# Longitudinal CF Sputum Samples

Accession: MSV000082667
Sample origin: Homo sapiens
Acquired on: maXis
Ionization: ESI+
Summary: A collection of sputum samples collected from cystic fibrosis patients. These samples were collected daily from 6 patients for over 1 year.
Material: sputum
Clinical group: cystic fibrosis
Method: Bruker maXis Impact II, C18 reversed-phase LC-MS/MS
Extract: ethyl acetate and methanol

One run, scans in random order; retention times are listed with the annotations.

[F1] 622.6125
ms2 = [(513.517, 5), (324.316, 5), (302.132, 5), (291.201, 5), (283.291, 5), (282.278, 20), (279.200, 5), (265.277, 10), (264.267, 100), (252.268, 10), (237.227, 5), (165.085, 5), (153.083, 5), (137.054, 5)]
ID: Head-group and chain ions give ceramide: Cer 18:1;O2/22:0, C40H79NO3, [M+H]+. Double-bond positions are not determined. Observed at 10.4 min.
Peak assignments: 252.268 = C17H34N+; 264.267 = C18H34N+; 282.278 = C18H36NO+

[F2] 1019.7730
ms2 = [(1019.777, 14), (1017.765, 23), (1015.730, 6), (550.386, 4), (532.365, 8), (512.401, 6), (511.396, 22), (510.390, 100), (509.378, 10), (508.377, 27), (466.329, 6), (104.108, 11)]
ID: The ion is C52H113N2O12P2+. This ion alone may not settle the call. Observed at 7.7 min.
Peak assignments: 508.377 = C33H50NO3+; 510.390 = C26H57NO6P+; 1019.777 = C52H113N2O12P2+ (precursor)

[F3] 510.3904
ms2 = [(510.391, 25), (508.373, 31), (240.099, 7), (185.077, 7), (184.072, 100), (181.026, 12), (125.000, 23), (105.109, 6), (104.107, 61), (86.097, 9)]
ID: The ion is C26H57NO6P+. Observed at 7.7 min.
Peak assignments: 86.097 = C5H12N+; 104.107 = C5H14NO+; 125.000 = C2H6O4P+; 181.026 = C5H10O5P+; 240.099 = C8H19NO5P+; 510.391 = C26H57NO6P+ (precursor)

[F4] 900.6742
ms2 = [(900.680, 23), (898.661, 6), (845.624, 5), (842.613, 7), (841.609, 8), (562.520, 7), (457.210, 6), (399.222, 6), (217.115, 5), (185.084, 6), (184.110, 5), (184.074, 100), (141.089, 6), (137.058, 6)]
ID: The ion is C52H96NNaO7P+. This ion alone may not settle the call. Observed at 11.3 min.
Peak assignments: 137.058 = C6H10NaO2+; 141.089 = C6H14NaO2+; 841.609 = C49H87NaO7P+ loss of C3H9N; 900.680 = C52H96NNaO7P+ (precursor)

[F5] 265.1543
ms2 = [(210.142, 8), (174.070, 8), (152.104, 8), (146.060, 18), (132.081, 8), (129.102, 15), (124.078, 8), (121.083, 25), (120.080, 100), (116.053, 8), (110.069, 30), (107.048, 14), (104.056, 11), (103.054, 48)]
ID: C14H21N2O3+; most likely C14H20N2O3 as [M+H]+. No structure assigned. Observed at 3.1 min.
Peak assignments: 103.054 = C8H7+ loss of C6H14N2O3; 120.080 = C8H10N+ loss of C6H11NO3; 129.102 = C6H13N2O+ loss of C8H8O2; 146.060 = C9H8NO+ loss of C5H13NO2

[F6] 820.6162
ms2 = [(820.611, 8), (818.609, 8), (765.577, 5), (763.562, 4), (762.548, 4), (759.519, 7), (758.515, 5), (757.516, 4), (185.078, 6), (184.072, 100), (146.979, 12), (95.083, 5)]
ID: The ion is C46H88NNaO7P+. Class: Glycerophospholipids. This ion alone may not settle the call. Observed at 13.0 min.

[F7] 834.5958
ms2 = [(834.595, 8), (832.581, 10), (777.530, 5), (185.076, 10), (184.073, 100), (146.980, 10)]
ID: [M+H]+ of PC 40:6, C48H84NO8P. Observed at 10.1 min.

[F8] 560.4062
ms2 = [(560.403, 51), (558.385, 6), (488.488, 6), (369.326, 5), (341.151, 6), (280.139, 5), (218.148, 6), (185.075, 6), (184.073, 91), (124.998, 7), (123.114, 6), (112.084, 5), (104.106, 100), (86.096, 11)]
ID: The ion is C30H59NO6P+. Observed at 7.5 min.
Peak assignments: 86.096 = C5H12N+; 104.106 = C5H14NO+; 560.403 = C30H59NO6P+ (precursor)

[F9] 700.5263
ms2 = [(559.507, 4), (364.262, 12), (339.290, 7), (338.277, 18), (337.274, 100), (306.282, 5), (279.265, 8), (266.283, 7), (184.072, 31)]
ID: C39H75NO7P+; most likely C39H74NO7P as [M+H]+. No structure assigned. Observed at 8.2 min.
Peak assignments: 266.283 = C18H36N+; 337.274 = C21H37O3+; 339.290 = C21H39O3+; 559.507 = C37H67O3+ loss of C2H8NO4P

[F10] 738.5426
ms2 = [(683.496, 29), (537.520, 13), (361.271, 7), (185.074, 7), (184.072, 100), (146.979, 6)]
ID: C42H77NO7P+; most likely C42H76NO7P as [M+H]+. No structure assigned. Class: Glycerophospholipids. Observed at 11.0 min.
Peak assignments: 683.496 = C39H72O7P+ loss of C3H5N

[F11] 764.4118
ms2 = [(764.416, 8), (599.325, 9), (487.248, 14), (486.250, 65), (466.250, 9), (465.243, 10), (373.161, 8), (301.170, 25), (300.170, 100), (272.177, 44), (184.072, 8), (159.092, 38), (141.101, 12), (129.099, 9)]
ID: C43H54N7O6+; most likely C43H53N7O6 as [M+H]+. No structure assigned. Class: Polypeptides. Observed at 5.4 min.
Peak assignments: 141.101 = C7H13N2O+; 272.177 = C18H24O2+•; 300.170 = C17H22N3O2+; 301.170 = C21H21N2+; 373.161 = C17H21N6O4+; 486.250 = C28H32N5O3+; 599.325 = C40H43N2O3+ loss of C3H11N5O3; 764.416 = C43H54N7O6+ (precursor)

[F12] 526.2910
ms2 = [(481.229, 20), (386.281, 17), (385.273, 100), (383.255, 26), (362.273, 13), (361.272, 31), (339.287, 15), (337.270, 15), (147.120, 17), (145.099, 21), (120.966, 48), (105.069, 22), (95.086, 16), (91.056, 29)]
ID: The ion is C27H45NO7P+. Class: Glycerophospholipids. Observed at 6.5 min.
Peak assignments: 95.086 = C7H11+; 105.069 = C8H9+; 339.287 = C21H39O3+ loss of C6H6NO4P; 361.272 = C23H37O3+ loss of C4H8NO4P; 383.255 = C18H40O6P+ loss of C9H5NO; 385.273 = C25H37O3+ loss of C2H8NO4P; 386.281 = C21H41NO3P+ loss of C6H4O4

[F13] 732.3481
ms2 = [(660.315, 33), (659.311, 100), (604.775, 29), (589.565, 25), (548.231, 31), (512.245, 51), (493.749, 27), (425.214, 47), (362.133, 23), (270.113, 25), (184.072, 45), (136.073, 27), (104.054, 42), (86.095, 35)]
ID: Formula only (level 4): C39H44F3N7O4, [M+H]+. Observed at 5.8 min.
Peak assignments: 659.311 = C36H41F2N6O4+ loss of C3H4FN

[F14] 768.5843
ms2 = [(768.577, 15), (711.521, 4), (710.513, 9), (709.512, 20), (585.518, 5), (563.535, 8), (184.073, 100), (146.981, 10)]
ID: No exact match. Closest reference: PC 36:1 ([M+Na]+ 810.5983), shifted by -42.0106 (-C2H2O). 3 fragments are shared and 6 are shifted. Ion C42H84NNaO7P+, neutral C42H84NO7P. The link is tentative. Observed at 11.7 min.
Peak assignments: 146.981 = C2H5NaO4P+; 563.535 = C35H72NaO3+; 585.518 = C37H70NaO3+ loss of C5H14NO4P; 709.512 = C39H75NaO7P+ loss of C3H9N; 768.577 = C42H84NNaO7P+ (precursor)

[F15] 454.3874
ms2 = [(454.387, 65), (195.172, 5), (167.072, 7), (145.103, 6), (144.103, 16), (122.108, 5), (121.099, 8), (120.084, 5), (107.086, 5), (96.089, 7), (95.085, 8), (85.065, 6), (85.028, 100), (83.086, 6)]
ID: The ion is C27H52NO4+. Observed at 8.5 min.
Peak assignments: 83.086 = C6H11+; 85.028 = C4H5O2+; 85.065 = C5H9O+; 95.085 = C7H11+; 454.387 = C27H52NO4+ (precursor)
